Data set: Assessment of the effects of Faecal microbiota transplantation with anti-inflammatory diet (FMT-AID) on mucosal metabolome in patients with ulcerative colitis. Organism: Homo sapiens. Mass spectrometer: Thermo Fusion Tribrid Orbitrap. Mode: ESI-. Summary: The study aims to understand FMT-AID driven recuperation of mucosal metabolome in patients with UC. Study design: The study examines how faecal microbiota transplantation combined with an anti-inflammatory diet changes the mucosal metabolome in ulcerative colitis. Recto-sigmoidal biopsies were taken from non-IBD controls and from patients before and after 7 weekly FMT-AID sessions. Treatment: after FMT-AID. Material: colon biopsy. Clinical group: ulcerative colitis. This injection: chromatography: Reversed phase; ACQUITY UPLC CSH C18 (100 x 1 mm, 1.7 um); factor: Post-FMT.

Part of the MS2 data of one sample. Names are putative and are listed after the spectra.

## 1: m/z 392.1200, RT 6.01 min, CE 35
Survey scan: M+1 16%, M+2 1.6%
87.0085 : 999 [C3H3O3-] | 98.0608 : 113 [C5H8NO-] | 170.0455 : 80 [C7H8NO4-]
## 2: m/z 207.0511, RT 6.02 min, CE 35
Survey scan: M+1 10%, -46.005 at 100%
59.0135 : 376 [C2H3O2-] | 71.0136 : 242 [C3H3O2-] | 73.0292 : 999 [C3H5O2-] | 73.9458 : 204 | 74.1058 : 108 | 75.0030 : 216 | 75.0084 : 632 [C2H3O3-] | 100.9424 : 108 | 101.0243 : 231 [C4H5O3-] | 101.9405 : 626 | 117.9356 : 174 | 118.9928 : 280 | 135.0296 : 528 [C4H7O5-] | 161.0454 : 482 [C6H9O5-] | 161.0622 : 117 | 162.9825 : 227
## 3: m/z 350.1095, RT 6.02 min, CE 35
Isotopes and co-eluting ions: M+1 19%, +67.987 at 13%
87.0085 : 999 [C3H3O3-] | 98.0608 : 126 [C5H8NO-] | 100.0403 : 39 | 103.9933 : 32 | 149.9660 : 67 | 149.9740 : 50 | 149.9826 : 72 | 149.9899 : 78 | 149.9986 : 55 | 150.0070 : 46 | 170.0456 : 89 [C7H8NO4-] | 210.2588 : 42 | 261.8362 : 38
## 4: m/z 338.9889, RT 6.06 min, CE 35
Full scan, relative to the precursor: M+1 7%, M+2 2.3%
78.9587 : 490 [O3P-] | 96.9693 : 999 [H2O4P-] | 158.9251 : 33 | 176.9360 : 42 | 241.0118 : 61 [C6H10O8P-] | 338.9882 : 76 [C6H13O12P2- precursor]
## 5: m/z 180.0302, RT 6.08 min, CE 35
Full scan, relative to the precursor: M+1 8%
59.9853 : 137 | 62.9410 : 135 | 88.0711 : 152 | 93.0343 : 230 [C6H5O-] | 107.0373 : 350 [C6H5NO-•] | 112.9853 : 196 | 134.0246 : 434 [C7H4NO2-] | 134.0469 : 173 | 136.0400 : 999 [C7H6NO2-] | 138.0193 : 351 [C6H4NO3-] | 138.8589 : 142 | 180.0296 : 182 [C8H6NO4- precursor]
## 6: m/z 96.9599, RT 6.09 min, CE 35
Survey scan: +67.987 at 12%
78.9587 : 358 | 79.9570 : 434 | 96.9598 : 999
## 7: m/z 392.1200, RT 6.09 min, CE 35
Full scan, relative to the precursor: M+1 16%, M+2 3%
87.0085 : 999 [C3H3O3-] | 98.0608 : 117 [C5H8NO-] | 170.0456 : 78 [C7H8NO4-]
## 8: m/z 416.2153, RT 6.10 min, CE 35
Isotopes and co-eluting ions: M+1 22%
57.9584 : 83 | 58.0295 : 176 [C2H4NO-] | 64.9900 : 72 | 131.0823 : 999 [C5H11N2O2-] | 132.0569 : 71 [C7H6N3-] | 152.0717 : 134 [C8H10NO2-] | 174.0879 : 102 [C6H12N3O3-] | 182.2060 : 77 | 185.9026 : 91 | 195.8683 : 80 | 200.1761 : 120 [C10H22N3O-] | 244.1669 : 140 [C11H22N3O3-] | 257.1981 : 186 [C12H25N4O2-] | 343.1984 : 343 [C15H27N4O5-] | 360.3904 : 84 | 361.9606 : 90 | 373.2087 : 345 [C16H29N4O6-] | 416.2152 : 225 [C17H30N5O7- precursor]
## 9: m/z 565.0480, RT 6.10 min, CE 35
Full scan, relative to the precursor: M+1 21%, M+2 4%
64.0350 : 56 | 70.0051 : 48 | 78.9587 : 999 [O3P-] | 96.9693 : 392 [H2O4P-] | 101.0210 : 54 | 111.0195 : 111 [C4H3N2O2-] | 126.9249 : 54 | 128.9221 : 52 | 133.0811 : 57 | 158.9253 : 126 | 211.0015 : 82 [C5H8O7P-] | 241.0120 : 103 [C6H10O8P-] | 248.1373 : 59 | 272.9574 : 58 | 323.0282 : 609 [C9H12N2O9P-] | 440.7140 : 55 | 531.1152 : 48 | 565.0472 : 165 [C15H23N2O17P2- precursor]
## 10: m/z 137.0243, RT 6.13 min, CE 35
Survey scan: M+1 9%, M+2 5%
54.9410 : 38 | 57.0592 : 31 | 65.0393 : 43 [C5H5-] | 78.9777 : 32 | 93.0342 : 999 [C6H5O-] | 137.0240 : 54 [C7H5O3- precursor]
## 11: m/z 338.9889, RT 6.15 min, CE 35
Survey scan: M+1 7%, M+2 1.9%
78.9587 : 447 [O3P-] | 96.9693 : 999 [H2O4P-] | 138.9799 : 34 | 158.9253 : 41 | 176.9359 : 39 | 241.0117 : 72 [C6H10O8P-] | 338.9876 : 70 [C6H13O12P2- precursor]
## 12: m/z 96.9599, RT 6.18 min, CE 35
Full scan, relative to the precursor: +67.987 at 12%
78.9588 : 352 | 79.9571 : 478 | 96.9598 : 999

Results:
1 (392.1200): Ion C15H22NO11-, likely [M-H]- of C15H23NO11; structure open. Likely class: Organooxygen compounds.
Candidates for C15H23NO11 [M-H]-, with the chance of each: 0.18 CC(=O)NC1C(O)CC(O)(C(=O)O)OC1C(O)C(COC(C)=O)OC(C)=O; 0.12 CC(=O)NC1C(O)CC(O)(C(=O)O)OC1C(OC(C)=O)C(O)COC(C)=O; 0.03 CC(=O)NC(C(O)CC(=O)C(=O)O)C(O)C(OC(C)=O)C(O)COC(C)=O; 0.67 none of these
2 (207.0511): The ion is C7H11O7-.
3 (350.1095): Ion C13H20NO10-, likely [M-H]- of C13H21NO10; structure open. Likely class: Organooxygen compounds.
Candidates for C13H21NO10 [M-H]-, with the chance of each: 0.49 N-Acetyl-9-O-acetylneuraminic acid, CC(=O)NC1C(O)CC(O)(C(=O)O)OC1C(O)C(O)COC(C)=O; 0.14 7-O-Acetyl-N-acetylneuraminic acid, CC(=O)NC1C(O)CC(O)(C(=O)O)OC1C(OC(C)=O)C(O)CO; 0.05 CC(=O)NC1C(O)CC(O)(C(=O)O)OC1C(O)C(CO)OC(C)=O; 0.04 CC(=O)NC1C(OC(C)=O)CC(O)(C(=O)O)OC1C(O)C(O)CO; 0.28 none of these
4 (338.9889): Ion C6H13O12P2-, likely [M-H]- of C6H14O12P2; structure open.
Candidates for C6H14O12P2 [M-H]-, with the chance of each: 0.30 Fosfructose, O=P(O)(O)OCC1OC(O)(COP(=O)(O)O)C(O)C1O; 0.14 1,6-di-O-phosphono-fructose, O=C(COP(=O)(O)O)C(O)C(O)C(O)COP(=O)(O)O; 0.13 Fructose 2,6-bisphosphate, O=P(O)(O)OCC1OC(CO)(OP(=O)(O)O)C(O)C1O; 0.43 none of these
5 (180.0302): The ion is C8H6NO4-.
6 (96.9599): The ion is HO4S-. May be an in-source fragment.
7 (392.1200): Ion C15H22NO11-, likely [M-H]- of C15H23NO11; structure open. Likely class: Organooxygen compounds.
Candidates for C15H23NO11 [M-H]-, with the chance of each: 0.18 CC(=O)NC1C(O)CC(O)(C(=O)O)OC1C(O)C(COC(C)=O)OC(C)=O; 0.12 CC(=O)NC1C(O)CC(O)(C(=O)O)OC1C(OC(C)=O)C(O)COC(C)=O; 0.03 CC(=O)NC(C(O)CC(=O)C(=O)O)C(O)C(OC(C)=O)C(O)COC(C)=O; 0.67 none of these
8 (416.2153): Ion C17H30N5O7-, likely [M-H]- of C17H31N5O7; structure open. Likely class: Polypeptides.
9 (565.0480): [M-H]-, C15H24N2O17P2, O=c1nc(O)ccn1C1OC(COP(=O)(O)OP(=O)(O)OC2OC(CO)C(O)C(O)C2O)C(O)C1O, Uridine diphosphate glucose [level 2] No standard was run, so an isomer is possible. Class: Pyrimidine nucleotides.
10 (137.0243): Ion C7H5O3-, likely [M-H]- of C7H6O3; structure open.
Candidates for C7H6O3 [M-H]-, with the chance of each: 0.34 Salicylic acid, O=C(O)c1ccccc1O; 0.09 4-Hydroxybenzoic acid, O=C(O)c1ccc(O)cc1; 0.03 3-(furan-3-yl)prop-2-enoic acid, O=C(O)C=Cc1ccoc1; 0.54 none of these
11 (338.9889): Ion C6H13O12P2-, likely [M-H]- of C6H14O12P2; structure open. Likely class: Organooxygen compounds.
Candidates for C6H14O12P2 [M-H]-, with the chance of each: 0.30 Fosfructose, O=P(O)(O)OCC1OC(O)(COP(=O)(O)O)C(O)C1O; 0.14 1,6-di-O-phosphono-fructose, O=C(COP(=O)(O)O)C(O)C(O)C(O)COP(=O)(O)O; 0.13 Fructose 2,6-bisphosphate, O=P(O)(O)OCC1OC(CO)(OP(=O)(O)O)C(O)C1O; 0.43 none of these
12 (96.9599): The ion is HO4S-. May be an in-source fragment.
